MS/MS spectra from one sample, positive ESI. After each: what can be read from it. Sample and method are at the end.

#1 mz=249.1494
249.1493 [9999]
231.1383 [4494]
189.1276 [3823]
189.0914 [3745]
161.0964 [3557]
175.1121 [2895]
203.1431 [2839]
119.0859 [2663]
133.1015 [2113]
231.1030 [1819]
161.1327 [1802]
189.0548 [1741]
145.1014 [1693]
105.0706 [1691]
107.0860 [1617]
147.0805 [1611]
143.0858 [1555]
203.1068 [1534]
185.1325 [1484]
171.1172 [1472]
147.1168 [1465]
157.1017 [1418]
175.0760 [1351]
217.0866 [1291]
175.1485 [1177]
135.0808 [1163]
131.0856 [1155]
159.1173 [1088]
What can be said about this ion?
The ion is C15H21O3+. tR 260 s.
Assigned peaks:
105.0706 = C8H9+
107.0860 = C8H11+
119.0859 = C9H11+
131.0856 = C10H11+
133.1015 = C10H13+
135.0808 = C9H11O+
143.0858 = C11H11+
145.1014 = C11H13+
147.0805 = C10H11O+
147.1168 = C11H15+
157.1017 = C12H13+
159.1173 = C12H15+
161.0964 = C11H13O+
161.1327 = C12H17+
171.1172 = C13H15+
175.0760 = C11H11O2+
175.1121 = C12H15O+
175.1485 = C13H19+
185.1325 = C14H17+
189.0914 = C12H13O2+
189.1276 = C13H17O+
203.1068 = C13H15O2+
203.1431 = C14H19O+
231.1383 = C15H19O2+
249.1493 = C15H21O3+ (precursor)

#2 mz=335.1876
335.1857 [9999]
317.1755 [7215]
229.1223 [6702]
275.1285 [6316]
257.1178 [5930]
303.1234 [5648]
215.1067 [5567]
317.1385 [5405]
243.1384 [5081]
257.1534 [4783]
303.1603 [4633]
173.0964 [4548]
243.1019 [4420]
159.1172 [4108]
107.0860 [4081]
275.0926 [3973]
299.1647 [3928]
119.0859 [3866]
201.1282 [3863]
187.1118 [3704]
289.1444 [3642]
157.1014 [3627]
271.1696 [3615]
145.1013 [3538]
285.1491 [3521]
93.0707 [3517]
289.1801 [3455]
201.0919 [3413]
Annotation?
The ion is C19H27O5+. tR 262 s.
Assigned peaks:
93.0707 = C7H9+
107.0860 = C8H11+
119.0859 = C9H11+
145.1013 = C11H13+
157.1014 = C12H13+
159.1172 = C12H15+
173.0964 = C12H13O+
187.1118 = C13H15O+
201.0919 = C13H13O2+
201.1282 = C14H17O+
215.1067 = C14H15O2+
229.1223 = C15H17O2+
243.1384 = C16H19O2+
257.1178 = C16H17O3+
257.1534 = C17H21O2+
271.1696 = C18H23O2+
275.1285 = C16H19O4+
285.1491 = C18H21O3+
289.1444 = C17H21O4+
289.1801 = C18H25O3+
299.1647 = C19H23O3+
303.1603 = C18H23O4+
317.1755 = C19H25O4+
335.1857 = C19H27O5+ (precursor)

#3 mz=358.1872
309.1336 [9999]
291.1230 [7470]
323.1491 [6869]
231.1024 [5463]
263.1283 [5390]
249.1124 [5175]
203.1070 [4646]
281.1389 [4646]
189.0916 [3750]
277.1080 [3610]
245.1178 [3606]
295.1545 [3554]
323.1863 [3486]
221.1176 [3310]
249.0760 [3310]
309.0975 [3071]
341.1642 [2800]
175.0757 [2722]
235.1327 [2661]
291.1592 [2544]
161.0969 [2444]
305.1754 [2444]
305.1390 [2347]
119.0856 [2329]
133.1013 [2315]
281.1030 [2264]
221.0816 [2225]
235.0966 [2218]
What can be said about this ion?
C17H28NO7+; most likely C17H24O7 as [M+NH4]+. No structure assigned. Class: Prenol lipids. tR 261 s.
Assigned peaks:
119.0856 = C9H11+
133.1013 = C10H13+
161.0969 = C11H13O+
175.0757 = C11H11O2+
189.0916 = C12H13O2+
221.1176 = C13H17O3+
231.1024 = C14H15O3+
235.1327 = C14H19O3+
245.1178 = C15H17O3+
249.1124 = C14H17O4+
263.1283 = C15H19O4+
277.1080 = C15H17O5+
281.1030 = C14H17O6+
281.1389 = C15H21O5+
291.1230 = C16H19O5+
295.1545 = C16H23O5+
305.1390 = C17H21O5+
309.1336 = C16H21O6+
323.1491 = C17H23O6+

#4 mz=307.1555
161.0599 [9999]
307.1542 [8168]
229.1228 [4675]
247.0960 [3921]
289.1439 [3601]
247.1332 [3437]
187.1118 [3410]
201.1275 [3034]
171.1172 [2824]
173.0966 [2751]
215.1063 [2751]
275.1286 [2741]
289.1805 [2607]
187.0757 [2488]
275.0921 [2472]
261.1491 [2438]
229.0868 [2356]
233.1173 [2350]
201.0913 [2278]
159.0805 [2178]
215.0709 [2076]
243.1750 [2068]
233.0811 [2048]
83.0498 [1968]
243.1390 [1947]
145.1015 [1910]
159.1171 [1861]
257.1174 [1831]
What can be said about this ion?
The ion is C17H23O5+. tR 258 s.
Assigned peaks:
83.0498 = C5H7O+
145.1015 = C11H13+
159.0805 = C11H11O+
159.1171 = C12H15+
161.0599 = C10H9O2+
171.1172 = C13H15+
173.0966 = C12H13O+
187.0757 = C12H11O2+
187.1118 = C13H15O+
201.0913 = C13H13O2+
201.1275 = C14H17O+
229.0868 = C14H13O3+
229.1228 = C15H17O2+
233.0811 = C13H13O4+
233.1173 = C14H17O3+
243.1390 = C16H19O2+
247.1332 = C15H19O3+
257.1174 = C16H17O3+
261.1491 = C16H21O3+
275.1286 = C16H19O4+
289.1439 = C17H21O4+
307.1542 = C17H23O5+ (precursor)

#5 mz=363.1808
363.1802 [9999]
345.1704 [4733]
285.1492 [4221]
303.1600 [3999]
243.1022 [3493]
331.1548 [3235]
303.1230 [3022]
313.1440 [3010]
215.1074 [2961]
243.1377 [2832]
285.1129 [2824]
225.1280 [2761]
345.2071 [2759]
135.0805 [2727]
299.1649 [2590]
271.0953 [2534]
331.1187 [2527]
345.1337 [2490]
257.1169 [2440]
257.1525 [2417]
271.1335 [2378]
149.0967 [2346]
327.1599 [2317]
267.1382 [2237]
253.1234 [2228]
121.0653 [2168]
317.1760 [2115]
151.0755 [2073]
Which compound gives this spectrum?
C20H27O6+; most likely C20H26O6 as [M+H]+. No structure assigned. tR 263 s.
Assigned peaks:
121.0653 = C8H9O+
135.0805 = C9H11O+
149.0967 = C10H13O+
151.0755 = C9H11O2+
215.1074 = C14H15O2+
225.1280 = C16H17O+
243.1022 = C15H15O3+
243.1377 = C16H19O2+
253.1234 = C17H17O2+
257.1169 = C16H17O3+
267.1382 = C18H19O2+
271.1335 = C17H19O3+
285.1129 = C17H17O4+
285.1492 = C18H21O3+
299.1649 = C19H23O3+
303.1230 = C17H19O5+
303.1600 = C18H23O4+
313.1440 = C19H21O4+
317.1760 = C19H25O4+
327.1599 = C20H23O4+
331.1548 = C19H23O5+
345.1704 = C20H25O5+
363.1802 = C20H27O6+ (precursor)

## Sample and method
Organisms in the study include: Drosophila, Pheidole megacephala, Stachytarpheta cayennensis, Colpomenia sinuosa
Mass spectrometer: Q Exactive
Material: seawater dissolved organic matter
Method: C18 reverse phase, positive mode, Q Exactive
Latitude and longitude as deposited: 21.62 N, 158.02 W
Extract: methanol (100%)
Project: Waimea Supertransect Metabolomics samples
